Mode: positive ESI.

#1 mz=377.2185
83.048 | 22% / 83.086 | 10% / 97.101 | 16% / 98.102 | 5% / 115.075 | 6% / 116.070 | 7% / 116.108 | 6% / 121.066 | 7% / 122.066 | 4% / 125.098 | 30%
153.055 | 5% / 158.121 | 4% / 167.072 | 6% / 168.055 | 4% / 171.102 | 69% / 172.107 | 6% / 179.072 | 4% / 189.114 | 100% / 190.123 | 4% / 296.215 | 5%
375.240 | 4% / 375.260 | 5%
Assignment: Assigned ions: 189.114 C9H17O4+, 171.102 C9H15O3+, 125.098 C8H13O+, 97.101 C7H13+. Composition C18H33O8+; not identified further. Class: Fatty Acyls. tR 181 s.

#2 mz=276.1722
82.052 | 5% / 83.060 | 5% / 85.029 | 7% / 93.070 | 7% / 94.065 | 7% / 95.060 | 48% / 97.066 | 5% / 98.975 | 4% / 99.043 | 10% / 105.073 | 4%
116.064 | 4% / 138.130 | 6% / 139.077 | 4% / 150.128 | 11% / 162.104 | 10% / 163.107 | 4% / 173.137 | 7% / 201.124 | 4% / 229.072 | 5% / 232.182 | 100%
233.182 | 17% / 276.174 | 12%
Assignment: Fragment formulas: 232.182 C14H22N3+, 95.060 C5H7N2+. Composition C15H22N3O2+; not identified further. tR 182 s.
Structure candidates for C15H21N3O2 [M+H]+, most likely first: CCCCCc1cccn1C(Cc1cnc[nH]1)C(=O)O (in silico) 0.12; other 0.88

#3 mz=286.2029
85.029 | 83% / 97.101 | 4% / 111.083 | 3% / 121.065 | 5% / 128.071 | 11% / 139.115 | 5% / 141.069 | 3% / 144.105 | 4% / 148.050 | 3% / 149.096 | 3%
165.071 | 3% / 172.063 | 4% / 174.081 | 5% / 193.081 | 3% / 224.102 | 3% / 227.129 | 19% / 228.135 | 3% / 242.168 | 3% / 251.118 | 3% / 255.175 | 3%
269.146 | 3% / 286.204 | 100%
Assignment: Main product ions: 227.129 C12H19O4+, 128.071 C6H10NO2+, 121.065 C8H9O+, 97.101 C7H13+, 85.029 C4H5O2+. Composition C15H28NO4+; not identified further. Class: Fatty Acyls. tR 182 s.

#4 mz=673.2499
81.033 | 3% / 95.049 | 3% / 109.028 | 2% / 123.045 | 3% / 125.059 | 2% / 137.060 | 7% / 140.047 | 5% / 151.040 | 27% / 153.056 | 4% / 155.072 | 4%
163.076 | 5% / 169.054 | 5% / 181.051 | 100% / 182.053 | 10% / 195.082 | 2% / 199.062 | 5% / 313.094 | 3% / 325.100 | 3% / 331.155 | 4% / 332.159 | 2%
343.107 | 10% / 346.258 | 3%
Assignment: Fragment formulas: 199.062 C9H11O5+, 181.051 C9H9O4+, 151.040 C8H7O3+, 137.060 C8H9O2+. Composition C34H41O14+; not identified further. tR 185 s.

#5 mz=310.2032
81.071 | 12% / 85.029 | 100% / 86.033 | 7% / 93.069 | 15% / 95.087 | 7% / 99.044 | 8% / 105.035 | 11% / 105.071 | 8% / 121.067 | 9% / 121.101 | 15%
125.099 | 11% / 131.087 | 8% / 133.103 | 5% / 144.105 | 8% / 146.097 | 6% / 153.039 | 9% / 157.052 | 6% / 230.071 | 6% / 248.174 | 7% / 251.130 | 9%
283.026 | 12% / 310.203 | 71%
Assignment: Fragments: 121.101 C9H13+, 105.035 C7H5O+, 85.029 C4H5O2+, 81.071 C6H9+. Composition C17H28NO4+; not identified further. Class: Fatty Acyls. tR 186 s.

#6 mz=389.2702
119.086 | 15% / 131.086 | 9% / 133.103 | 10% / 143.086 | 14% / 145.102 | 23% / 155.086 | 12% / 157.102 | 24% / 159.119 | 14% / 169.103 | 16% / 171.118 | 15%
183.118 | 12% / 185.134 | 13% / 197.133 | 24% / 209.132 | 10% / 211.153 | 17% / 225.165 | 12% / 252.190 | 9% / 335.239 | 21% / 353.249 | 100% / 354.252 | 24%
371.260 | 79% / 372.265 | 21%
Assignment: Fragments: 371.260 C24H35O3+, 353.249 C24H33O2+. Composition C24H37O4+; not identified further. tR 192 s.

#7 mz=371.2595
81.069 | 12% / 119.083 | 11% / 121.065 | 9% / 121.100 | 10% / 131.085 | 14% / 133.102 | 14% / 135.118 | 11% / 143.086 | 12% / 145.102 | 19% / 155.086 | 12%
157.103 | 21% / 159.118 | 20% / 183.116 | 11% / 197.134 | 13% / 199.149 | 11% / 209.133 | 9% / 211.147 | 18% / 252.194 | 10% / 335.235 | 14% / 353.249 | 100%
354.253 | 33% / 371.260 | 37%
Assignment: Main product ions: 353.249 C24H33O2+, 159.118 C12H15+, 157.103 C12H13+, 145.102 C11H13+. Composition C24H35O3+; not identified further. May be an in-source fragment of scan 6. tR 193 s.

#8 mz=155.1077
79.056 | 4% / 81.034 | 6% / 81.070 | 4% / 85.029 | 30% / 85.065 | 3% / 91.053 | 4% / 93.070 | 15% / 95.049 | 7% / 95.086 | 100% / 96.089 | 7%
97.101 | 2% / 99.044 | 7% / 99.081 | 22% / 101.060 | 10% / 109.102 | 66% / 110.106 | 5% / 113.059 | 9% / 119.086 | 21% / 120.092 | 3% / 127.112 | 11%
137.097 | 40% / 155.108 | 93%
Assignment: Fragment formulas: 109.102 C8H13+, 95.086 C7H11+. Composition C9H15O2+; not identified further. tR 194 s.

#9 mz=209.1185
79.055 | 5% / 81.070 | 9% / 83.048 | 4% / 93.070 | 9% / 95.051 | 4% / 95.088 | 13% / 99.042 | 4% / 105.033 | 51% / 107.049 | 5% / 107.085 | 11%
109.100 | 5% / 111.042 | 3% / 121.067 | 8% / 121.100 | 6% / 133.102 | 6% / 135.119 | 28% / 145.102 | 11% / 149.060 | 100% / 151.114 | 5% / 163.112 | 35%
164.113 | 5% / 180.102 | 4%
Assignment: Main product ions: 149.060 C9H9O2+, 105.033 C7H5O+. C12H17O3+; most likely C12H16O3 as [M+H]+. No structure assigned. tR 197 s.

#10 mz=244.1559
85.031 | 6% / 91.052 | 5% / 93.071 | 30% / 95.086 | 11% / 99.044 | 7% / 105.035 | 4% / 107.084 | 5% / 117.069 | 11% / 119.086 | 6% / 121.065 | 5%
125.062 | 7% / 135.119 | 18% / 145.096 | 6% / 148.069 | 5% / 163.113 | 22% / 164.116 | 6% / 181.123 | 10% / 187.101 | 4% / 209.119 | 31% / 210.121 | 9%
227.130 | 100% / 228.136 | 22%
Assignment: Assigned ions: 227.130 C12H19O4+, 209.119 C12H17O3+, 181.123 C11H17O2+, 163.113 C11H15O+, 95.086 C7H11+, 93.071 C7H9+. C12H22NO4+; most likely C12H18O4 as [M+NH4]+. No structure assigned. tR 197 s.

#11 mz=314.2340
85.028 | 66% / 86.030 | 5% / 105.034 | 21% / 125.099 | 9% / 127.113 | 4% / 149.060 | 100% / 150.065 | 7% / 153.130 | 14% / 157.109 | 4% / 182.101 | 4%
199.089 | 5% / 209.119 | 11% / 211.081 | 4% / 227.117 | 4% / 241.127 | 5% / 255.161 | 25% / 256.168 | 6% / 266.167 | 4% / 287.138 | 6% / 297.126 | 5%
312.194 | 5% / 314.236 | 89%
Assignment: Composition C17H32NO4+; not identified further. Class: Fatty Acyls. tR 202 s.

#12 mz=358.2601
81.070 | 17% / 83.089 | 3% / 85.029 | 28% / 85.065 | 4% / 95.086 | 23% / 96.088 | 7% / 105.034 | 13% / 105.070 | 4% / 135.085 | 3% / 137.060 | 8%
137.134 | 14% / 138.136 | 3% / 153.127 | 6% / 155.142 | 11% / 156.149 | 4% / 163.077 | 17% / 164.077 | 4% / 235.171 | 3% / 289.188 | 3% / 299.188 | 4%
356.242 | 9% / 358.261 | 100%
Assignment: Assigned ions: 163.077 C10H11O2+, 95.086 C7H11+, 85.029 C4H5O2+. Level 3: CAR 12:1;O | C19H35NO5 | [M+H]+. The places of the oxygens and of any double bond are not determined. tR 204 s.

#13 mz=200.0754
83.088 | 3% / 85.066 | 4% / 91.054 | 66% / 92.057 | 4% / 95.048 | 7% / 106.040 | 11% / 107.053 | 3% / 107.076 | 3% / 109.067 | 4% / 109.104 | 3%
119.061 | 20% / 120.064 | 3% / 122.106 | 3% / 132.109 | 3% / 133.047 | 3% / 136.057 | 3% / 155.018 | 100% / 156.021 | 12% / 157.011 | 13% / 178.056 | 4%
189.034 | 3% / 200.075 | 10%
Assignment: Fragments: 155.018 C7H7O2S+, 91.054 C7H7+. Composition C9H14NO2S+; not identified further. Class: Benzene and substituted derivatives. tR 206 s.

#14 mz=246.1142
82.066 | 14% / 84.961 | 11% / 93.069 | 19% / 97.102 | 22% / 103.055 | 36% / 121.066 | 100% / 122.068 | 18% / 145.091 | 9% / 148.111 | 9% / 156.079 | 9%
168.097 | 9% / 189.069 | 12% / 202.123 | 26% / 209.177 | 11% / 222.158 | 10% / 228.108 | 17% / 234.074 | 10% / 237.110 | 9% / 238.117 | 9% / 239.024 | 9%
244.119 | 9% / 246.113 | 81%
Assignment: Assigned ions: 202.123 C13H16NO+, 121.066 C8H9O+, 103.055 C8H7+, 82.066 C5H8N+. Composition C14H16NO3+; not identified further. tR 207 s.

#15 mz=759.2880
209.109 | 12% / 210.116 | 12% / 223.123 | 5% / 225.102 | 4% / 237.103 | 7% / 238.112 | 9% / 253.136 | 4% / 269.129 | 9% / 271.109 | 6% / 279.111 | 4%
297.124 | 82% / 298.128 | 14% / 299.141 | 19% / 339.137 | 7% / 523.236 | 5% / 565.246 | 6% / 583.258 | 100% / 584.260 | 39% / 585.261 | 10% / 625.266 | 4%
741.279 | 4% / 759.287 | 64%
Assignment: Assigned ions: 299.141 C17H19N2O3+, 297.124 C17H17N2O3+, 269.129 C16H17N2O2+, 209.109 C14H13N2+. C39H43N4O12+; most likely C39H42N4O12 as [M+H]+. No structure assigned. Class: Tetrapyrroles and derivatives. tR 214 s.

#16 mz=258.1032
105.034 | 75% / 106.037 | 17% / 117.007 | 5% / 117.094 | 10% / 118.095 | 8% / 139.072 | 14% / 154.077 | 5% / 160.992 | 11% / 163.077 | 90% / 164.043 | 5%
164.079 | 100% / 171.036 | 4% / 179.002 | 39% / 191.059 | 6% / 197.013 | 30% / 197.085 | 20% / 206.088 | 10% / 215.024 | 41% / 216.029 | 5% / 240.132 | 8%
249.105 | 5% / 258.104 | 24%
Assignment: Unassigned. tR 214 s.

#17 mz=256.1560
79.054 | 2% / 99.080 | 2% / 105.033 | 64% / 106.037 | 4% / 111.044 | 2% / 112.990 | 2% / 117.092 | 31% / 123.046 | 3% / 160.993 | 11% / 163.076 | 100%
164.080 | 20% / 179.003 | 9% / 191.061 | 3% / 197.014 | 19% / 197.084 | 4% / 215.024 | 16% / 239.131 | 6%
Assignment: Main product ions: 163.076 C10H11O2+, 105.033 C7H5O+. C13H22NO4+; most likely C13H18O4 as [M+NH4]+. No structure assigned. Class: Benzene and substituted derivatives. tR 215 s.
Structure candidates for C13H18O4 [M+NH4]+, most likely first: 1-(2-hydroxypropoxy)propan-2-yl benzoate, CC(O)COCC(C)OC(=O)c1ccccc1 0.28; 1-(1-hydroxypropan-2-yloxy)propan-2-yl benzoate, CC(CO)OCC(C)OC(=O)c1ccccc1 0.09; 2-(2-hydroxypropoxy)propyl benzoate, CC(O)COC(C)COC(=O)c1ccccc1 0.07; 2-(1-hydroxypropan-2-yloxy)propyl benzoate, CC(CO)OC(C)COC(=O)c1ccccc1 0.03; other 0.53

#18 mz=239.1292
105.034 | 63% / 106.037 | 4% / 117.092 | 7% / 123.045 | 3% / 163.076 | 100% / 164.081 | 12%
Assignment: C13H19O4+; most likely C13H18O4 as [M+H]+. No structure assigned. Class: Benzene and substituted derivatives. tR 215 s.
Structure candidates for C13H18O4 [M+H]+, most likely first: 1-(2-hydroxypropoxy)propan-2-yl benzoate, CC(O)COCC(C)OC(=O)c1ccccc1 0.30; 3-(3-hydroxypropoxy)propyl benzoate, O=C(OCCCOCCCO)c1ccccc1 0.12; 2-(2-hydroxypropoxy)propyl benzoate, CC(O)COC(C)COC(=O)c1ccccc1 0.06; 1-(1-hydroxypropan-2-yloxy)propan-2-yl benzoate, CC(CO)OCC(C)OC(=O)c1ccccc1 0.06; 2-(1-hydroxypropan-2-yloxy)propyl benzoate, CC(CO)OC(C)COC(=O)c1ccccc1 0.03; other 0.43

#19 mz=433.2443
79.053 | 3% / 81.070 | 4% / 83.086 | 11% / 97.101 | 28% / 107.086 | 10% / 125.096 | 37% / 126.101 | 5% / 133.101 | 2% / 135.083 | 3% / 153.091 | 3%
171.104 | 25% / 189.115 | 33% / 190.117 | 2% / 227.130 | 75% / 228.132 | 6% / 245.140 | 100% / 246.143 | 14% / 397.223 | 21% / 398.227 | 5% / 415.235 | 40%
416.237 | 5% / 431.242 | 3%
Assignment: Fragments: 245.140 C12H21O5+, 227.130 C12H19O4+. Ion formula probably C21H37O9+. tR 215 s.

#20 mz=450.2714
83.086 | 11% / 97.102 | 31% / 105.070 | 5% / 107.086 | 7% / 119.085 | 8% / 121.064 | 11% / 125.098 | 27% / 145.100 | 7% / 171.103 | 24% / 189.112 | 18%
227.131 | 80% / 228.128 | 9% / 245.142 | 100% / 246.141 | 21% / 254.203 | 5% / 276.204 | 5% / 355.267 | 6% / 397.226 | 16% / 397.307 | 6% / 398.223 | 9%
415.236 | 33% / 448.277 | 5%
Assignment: Fragments: 415.236 C21H35O8+, 397.226 C21H33O7+, 171.103 C9H15O3+, 125.098 C8H13O+, 97.102 C7H13+, 83.086 C6H11+. Composition C21H40NO9+; not identified further. Class: Glycerolipids. tR 216 s.

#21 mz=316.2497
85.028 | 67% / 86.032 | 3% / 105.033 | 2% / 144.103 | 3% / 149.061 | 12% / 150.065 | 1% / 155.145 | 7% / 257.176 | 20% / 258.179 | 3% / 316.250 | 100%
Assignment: Main product ions: 257.176 C14H25O4+, 85.028 C4H5O2+. Lipid: CAR 10:0 (C17H33NO4, [M+H]+). tR 217 s.

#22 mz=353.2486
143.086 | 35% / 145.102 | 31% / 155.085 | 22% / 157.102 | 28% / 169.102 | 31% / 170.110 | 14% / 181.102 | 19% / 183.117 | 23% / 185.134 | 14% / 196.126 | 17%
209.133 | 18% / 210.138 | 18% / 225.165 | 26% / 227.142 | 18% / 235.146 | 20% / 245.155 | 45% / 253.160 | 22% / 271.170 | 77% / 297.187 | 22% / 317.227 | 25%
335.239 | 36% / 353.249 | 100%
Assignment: Fragments: 335.239 C24H31O+, 271.170 C18H23O2+, 245.155 C16H21O2+, 143.086 C11H11+. Composition C24H33O2+; not identified further. Class: Steroids and steroid derivatives. May be an in-source fragment. tR 218 s.

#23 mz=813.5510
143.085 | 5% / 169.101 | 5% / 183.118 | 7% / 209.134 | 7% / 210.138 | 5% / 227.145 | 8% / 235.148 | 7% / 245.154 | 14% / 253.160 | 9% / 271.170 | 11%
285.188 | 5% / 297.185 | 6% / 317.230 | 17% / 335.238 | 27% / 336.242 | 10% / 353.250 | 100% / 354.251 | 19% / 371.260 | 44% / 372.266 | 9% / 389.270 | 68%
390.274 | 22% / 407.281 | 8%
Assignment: Composition C48H77O10+; not identified further. Class: Steroids and steroid derivatives. tR 219 s.

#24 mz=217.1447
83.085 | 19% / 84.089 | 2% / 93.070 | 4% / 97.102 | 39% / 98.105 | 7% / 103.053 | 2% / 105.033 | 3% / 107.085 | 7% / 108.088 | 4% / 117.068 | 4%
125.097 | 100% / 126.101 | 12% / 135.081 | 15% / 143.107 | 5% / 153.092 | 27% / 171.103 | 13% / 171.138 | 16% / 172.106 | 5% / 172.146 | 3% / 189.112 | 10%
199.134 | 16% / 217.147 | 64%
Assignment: Main product ions: 125.097 C8H13O+, 97.102 C7H13+. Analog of Azelaic acid (O=C(O)CCCCCCCC(=O)O); mass difference +28.0313, +C2H4. 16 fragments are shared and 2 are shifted. That gives C11H20O4 ([M+H]+). The scaffold is a hypothesis. tR 220 s.

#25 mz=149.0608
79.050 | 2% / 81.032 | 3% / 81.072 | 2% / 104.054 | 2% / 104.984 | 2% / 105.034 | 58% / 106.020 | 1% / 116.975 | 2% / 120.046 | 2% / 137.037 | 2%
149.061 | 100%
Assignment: Composition C9H9O2+; not identified further. May be an in-source fragment. tR 221 s.

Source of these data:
Species: Homo sapiens
MS platform: maXis
Preparation in this study: Stool extracted with ethanol/methanol, injected in 50% MeOH, C18 reversed-phase UHPLC, Bruker maXis Impact, positive-mode LC-MS/MS.
Clinical group: rotavirus vaccine non-responder
Recent antibiotic use: <1 month
Extract: ethanol extraction
Material: stool
Dataset: CMI - UVA Fecal Metabolomics 10.11.2018
Repository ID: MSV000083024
